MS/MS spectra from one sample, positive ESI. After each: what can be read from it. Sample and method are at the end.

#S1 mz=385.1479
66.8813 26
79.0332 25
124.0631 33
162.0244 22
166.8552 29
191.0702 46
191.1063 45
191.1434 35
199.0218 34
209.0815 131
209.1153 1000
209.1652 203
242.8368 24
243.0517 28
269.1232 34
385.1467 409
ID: C16H26NaO9+; most likely C16H26O9 as [M+Na]+. No structure assigned. Collision energy 25.
Peaks: m/z 385.1467 C16H26NaO9+ precursor; m/z 209.1153 C10H18NaO3+; m/z 209.0815 C11H13O4+; m/z 191.1063 C12H15O2+; m/z 191.0702 C11H11O3+

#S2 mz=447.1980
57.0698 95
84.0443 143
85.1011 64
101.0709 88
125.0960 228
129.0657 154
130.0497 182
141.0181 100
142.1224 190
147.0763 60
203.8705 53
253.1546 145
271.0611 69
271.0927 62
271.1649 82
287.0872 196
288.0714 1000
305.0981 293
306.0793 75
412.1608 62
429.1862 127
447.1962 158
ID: Composition C19H31N2O10+; not identified further. Collision energy 25.
Peaks: m/z 447.1962 C19H31N2O10+ precursor; m/z 429.1862 C19H29N2O9+ (loss of H2O); m/z 412.1608 C19H26NO9+ (loss of H2O + NH3); m/z 305.0981 C11H17N2O8+; m/z 288.0714 C11H14NO8+; m/z 287.0872 C11H15N2O7+; m/z 271.1649 C13H23N2O4+; m/z 271.0927 C11H15N2O6+; m/z 253.1546 C13H21N2O3+; m/z 147.0763 C5H11N2O3+; m/z 142.1224 C8H16NO+; m/z 141.0181 C6H5O4+; m/z 130.0497 C5H8NO3+; m/z 129.0657 C5H9N2O2+; m/z 125.0960 C8H13O+; m/z 101.0709 C4H9N2O+; m/z 85.1011 C6H13+; m/z 84.0443 C4H6NO+; m/z 57.0698 C4H9+

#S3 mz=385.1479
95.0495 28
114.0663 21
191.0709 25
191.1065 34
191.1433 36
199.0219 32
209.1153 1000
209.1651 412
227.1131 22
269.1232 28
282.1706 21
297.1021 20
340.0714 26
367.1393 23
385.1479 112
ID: C16H26NaO9+; most likely C16H26O9 as [M+Na]+. No structure assigned. Collision energy 25.
Peaks: m/z 385.1479 C16H26NaO9+ precursor; m/z 209.1153 C10H18NaO3+

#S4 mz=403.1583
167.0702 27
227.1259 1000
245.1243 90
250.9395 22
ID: Composition C16H28NaO10+; not identified further. Collision energy 40.
Peaks: m/z 227.1259 C10H20NaO4+

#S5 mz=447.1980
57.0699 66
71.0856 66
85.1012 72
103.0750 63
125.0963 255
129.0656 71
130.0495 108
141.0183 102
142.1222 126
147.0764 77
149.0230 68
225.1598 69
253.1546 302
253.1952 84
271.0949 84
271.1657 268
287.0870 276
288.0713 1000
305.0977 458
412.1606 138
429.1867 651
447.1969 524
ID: C19H31N2O10+; most likely C19H30N2O10 as [M+H]+. No structure assigned. Collision energy 20.
Peaks: m/z 447.1969 C19H31N2O10+ precursor; m/z 429.1867 C19H29N2O9+ (loss of H2O); m/z 412.1606 C19H26NO9+ (loss of H2O + NH3); m/z 305.0977 C11H17N2O8+; m/z 288.0713 C11H14NO8+; m/z 287.0870 C11H15N2O7+; m/z 271.1657 C13H23N2O4+; m/z 253.1546 C13H21N2O3+; m/z 225.1598 C12H21N2O2+; m/z 149.0230 C8H5O3+; m/z 147.0764 C5H11N2O3+; m/z 142.1222 C8H16NO+; m/z 141.0183 C6H5O4+; m/z 130.0495 C5H8NO3+; m/z 129.0656 C5H9N2O2+; m/z 125.0963 C8H13O+; m/z 103.0750 C5H11O2+; m/z 85.1012 C6H13+; m/z 71.0856 C5H11+; m/z 57.0699 C4H9+

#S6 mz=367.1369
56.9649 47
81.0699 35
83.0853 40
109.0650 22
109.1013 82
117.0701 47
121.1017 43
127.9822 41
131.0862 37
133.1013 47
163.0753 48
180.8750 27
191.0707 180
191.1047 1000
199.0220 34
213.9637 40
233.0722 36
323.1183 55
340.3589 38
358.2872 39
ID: C16H24NaO8+; most likely C16H24O8 as [M+Na]+. No structure assigned. Collision energy 40.
Peaks: m/z 191.1047 C10H16NaO2+; m/z 191.0707 C11H11O3+; m/z 163.0753 C10H11O2+; m/z 133.1013 C10H13+; m/z 121.1017 C9H13+; m/z 117.0701 C9H9+; m/z 109.1013 C8H13+; m/z 83.0853 C6H11+

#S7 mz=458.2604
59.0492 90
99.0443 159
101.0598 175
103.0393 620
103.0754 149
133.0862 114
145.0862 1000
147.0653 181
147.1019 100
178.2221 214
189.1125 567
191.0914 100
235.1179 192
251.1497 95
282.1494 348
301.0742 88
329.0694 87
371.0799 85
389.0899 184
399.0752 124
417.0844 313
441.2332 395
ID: C19H40NO11+; most likely C19H36O11 as [M+NH4]+. No structure assigned. Collision energy 20.
Structure candidates for C19H36O11 [M+NH4]+, most likely first: CCOC(=O)CCOCCOCCOCCOCCOCCOCCOCC(=O)O (46%); none of these (54%)
Peaks: m/z 441.2332 C19H37O11+ (loss of NH3); m/z 251.1497 C11H23O6+; m/z 235.1179 C10H19O6+; m/z 191.0914 C8H15O5+; m/z 189.1125 C9H17O4+; m/z 147.1019 C7H15O3+; m/z 147.0653 C6H11O4+; m/z 145.0862 C7H13O3+; m/z 133.0862 C6H13O3+; m/z 103.0754 C5H11O2+; m/z 103.0393 C4H7O3+; m/z 101.0598 C5H9O2+; m/z 99.0443 C5H7O2+; m/z 59.0492 C3H7O+

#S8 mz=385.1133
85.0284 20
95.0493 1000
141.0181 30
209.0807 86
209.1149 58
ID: C17H21O10+; most likely C17H20O10 as [M+H]+. No structure assigned. Collision energy 30.
Peaks: m/z 209.0807 C11H13O4+; m/z 95.0493 C6H7O+

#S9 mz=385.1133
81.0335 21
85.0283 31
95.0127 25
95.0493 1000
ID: Best ion formula, uncertain: C17H21O10+. Collision energy 50.
Peaks: m/z 95.0493 C6H7O+

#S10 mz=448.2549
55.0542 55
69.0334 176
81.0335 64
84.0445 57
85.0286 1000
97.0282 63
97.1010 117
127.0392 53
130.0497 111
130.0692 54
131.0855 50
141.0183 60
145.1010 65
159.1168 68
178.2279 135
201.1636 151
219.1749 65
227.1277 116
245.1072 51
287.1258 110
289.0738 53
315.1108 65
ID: Composition C21H38NO9+; not identified further. Likely class: Fatty Acyls. Collision energy 40.
Peaks: m/z 227.1277 C12H19O4+; m/z 219.1749 C15H23O+; m/z 201.1636 C15H21+; m/z 159.1168 C12H15+; m/z 145.1010 C11H13+; m/z 141.0183 C6H5O4+; m/z 131.0855 C10H11+; m/z 130.0497 C5H8NO3+; m/z 127.0392 C6H7O3+; m/z 97.1010 C7H13+; m/z 97.0282 C5H5O2+; m/z 85.0286 C4H5O2+; m/z 84.0445 C4H6NO+; m/z 81.0335 C5H5O+; m/z 69.0334 C4H5O+; m/z 55.0542 C4H7+

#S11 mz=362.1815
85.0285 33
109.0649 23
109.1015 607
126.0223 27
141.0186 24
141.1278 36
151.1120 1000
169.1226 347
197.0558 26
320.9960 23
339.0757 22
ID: C16H28NO8+; most likely C16H24O8 as [M+NH4]+. No structure assigned. Collision energy 25.
Peaks: m/z 169.1226 C10H17O2+; m/z 151.1120 C10H15O+; m/z 109.1015 C8H13+

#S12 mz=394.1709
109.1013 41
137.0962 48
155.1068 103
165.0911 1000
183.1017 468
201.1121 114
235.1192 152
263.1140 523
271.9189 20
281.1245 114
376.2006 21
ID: C16H28NO10+; most likely C16H24O10 as [M+NH4]+. No structure assigned. Collision energy 25.
Peaks: m/z 281.1245 C11H21O8+; m/z 201.1121 C10H17O4+; m/z 183.1017 C10H15O3+; m/z 165.0911 C10H13O2+; m/z 155.1068 C9H15O2+; m/z 137.0962 C9H13O+; m/z 109.1013 C8H13+

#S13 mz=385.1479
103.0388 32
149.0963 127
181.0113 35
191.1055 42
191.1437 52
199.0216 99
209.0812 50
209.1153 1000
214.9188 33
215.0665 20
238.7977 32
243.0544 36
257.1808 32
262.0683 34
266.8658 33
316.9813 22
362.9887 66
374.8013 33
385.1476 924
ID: C16H26NaO9+; most likely C16H26O9 as [M+Na]+. No structure assigned. Collision energy 25.
Peaks: m/z 385.1476 C16H26NaO9+ precursor; m/z 209.1153 C10H18NaO3+; m/z 209.0812 C11H13O4+; m/z 199.0216 C6H8NaO6+; m/z 191.1437 C13H19O+; m/z 191.1055 C10H16NaO2+; m/z 149.0963 C10H13O+

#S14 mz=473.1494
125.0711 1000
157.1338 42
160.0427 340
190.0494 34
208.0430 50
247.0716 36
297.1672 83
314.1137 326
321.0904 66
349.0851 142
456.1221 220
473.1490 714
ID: C22H25N4O6S+; most likely C22H24N4O6S as [M+H]+. No structure assigned. Likely class: Peptidomimetics. Collision energy 20.
Peaks: m/z 473.1490 C22H25N4O6S+ precursor; m/z 456.1221 C22H22N3O6S+ (loss of NH3); m/z 349.0851 C16H17N2O5S+; m/z 321.0904 C15H17N2O4S+; m/z 314.1137 C16H16N3O4+; m/z 297.1672 C20H25S+; m/z 208.0430 C10H10NO2S+; m/z 160.0427 C6H10NO2S+; m/z 157.1338 C8H17N2O+; m/z 125.0711 C6H9N2O+

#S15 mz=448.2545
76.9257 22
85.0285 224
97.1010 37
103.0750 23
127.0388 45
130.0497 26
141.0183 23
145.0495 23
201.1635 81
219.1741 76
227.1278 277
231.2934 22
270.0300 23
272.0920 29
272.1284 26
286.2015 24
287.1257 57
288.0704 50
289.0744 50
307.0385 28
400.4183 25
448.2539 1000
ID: Composition C21H38NO9+; not identified further. Collision energy 25.
Peaks: m/z 448.2539 C21H38NO9+ precursor; m/z 286.2015 C15H28NO4+; m/z 227.1278 C12H19O4+; m/z 219.1741 C15H23O+; m/z 201.1635 C15H21+; m/z 145.0495 C6H9O4+; m/z 141.0183 C6H5O4+; m/z 130.0497 C5H8NO3+; m/z 127.0388 C6H7O3+; m/z 103.0750 C5H11O2+; m/z 97.1010 C7H13+; m/z 85.0285 C4H5O2+

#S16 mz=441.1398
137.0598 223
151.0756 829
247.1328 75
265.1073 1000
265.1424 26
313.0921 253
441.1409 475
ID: The ion is best explained as C20H25O11+. Collision energy 10.
Peaks: m/z 441.1409 C20H25O11+ precursor; m/z 313.0921 C14H17O8+; m/z 265.1073 C14H17O5+; m/z 247.1328 C15H19O3+; m/z 151.0756 C9H11O2+; m/z 137.0598 C8H9O2+

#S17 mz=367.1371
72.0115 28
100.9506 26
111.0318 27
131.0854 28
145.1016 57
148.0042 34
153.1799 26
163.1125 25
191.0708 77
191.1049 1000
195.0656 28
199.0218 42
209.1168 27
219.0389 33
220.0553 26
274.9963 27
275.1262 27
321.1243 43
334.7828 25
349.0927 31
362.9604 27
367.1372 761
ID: C16H24NaO8+; most likely C16H24O8 as [M+Na]+. No structure assigned. Collision energy 25.
Peaks: m/z 367.1372 C16H24NaO8+ precursor; m/z 199.0218 C6H8NaO6+; m/z 191.1049 C10H16NaO2+; m/z 191.0708 C11H11O3+; m/z 145.1016 C11H13+

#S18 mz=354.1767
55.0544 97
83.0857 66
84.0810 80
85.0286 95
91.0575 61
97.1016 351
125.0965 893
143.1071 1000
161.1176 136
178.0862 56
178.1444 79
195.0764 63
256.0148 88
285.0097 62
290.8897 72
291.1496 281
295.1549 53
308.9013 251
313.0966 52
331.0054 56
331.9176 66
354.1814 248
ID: C14H28NO9+; most likely C14H24O9 as [M+NH4]+. No structure assigned. Collision energy 25.
Peaks: m/z 178.1444 C8H20NO3+; m/z 178.0862 C10H12NO2+; m/z 161.1176 C8H17O3+; m/z 143.1071 C8H15O2+; m/z 125.0965 C8H13O+; m/z 97.1016 C7H13+; m/z 85.0286 C4H5O2+; m/z 83.0857 C6H11+; m/z 55.0544 C4H7+

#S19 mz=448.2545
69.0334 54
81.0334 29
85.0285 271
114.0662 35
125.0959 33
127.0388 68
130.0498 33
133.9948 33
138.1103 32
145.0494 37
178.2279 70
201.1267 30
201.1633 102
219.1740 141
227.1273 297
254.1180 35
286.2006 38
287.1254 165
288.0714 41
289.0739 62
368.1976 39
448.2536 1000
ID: Composition C21H38NO9+; not identified further. Likely class: Fatty Acyls. Collision energy 25.
Peaks: m/z 448.2536 C21H38NO9+ precursor; m/z 227.1273 C12H19O4+; m/z 219.1740 C15H23O+; m/z 201.1633 C15H21+; m/z 145.0494 C6H9O4+; m/z 130.0498 C5H8NO3+; m/z 127.0388 C6H7O3+; m/z 125.0959 C8H13O+; m/z 85.0285 C4H5O2+; m/z 81.0334 C5H5O+; m/z 69.0334 C4H5O+

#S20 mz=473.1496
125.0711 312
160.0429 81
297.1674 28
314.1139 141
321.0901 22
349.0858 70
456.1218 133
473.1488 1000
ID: C22H25N4O6S+; most likely C22H24N4O6S as [M+H]+. No structure assigned. Collision energy 15.
Peaks: m/z 473.1488 C22H25N4O6S+ precursor; m/z 456.1218 C22H22N3O6S+ (loss of NH3); m/z 349.0858 C16H17N2O5S+; m/z 314.1139 C16H16N3O4+; m/z 297.1674 C20H25S+; m/z 160.0429 C6H10NO2S+; m/z 125.0711 C6H9N2O+

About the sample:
Source given for the study: Homo sapiens
Data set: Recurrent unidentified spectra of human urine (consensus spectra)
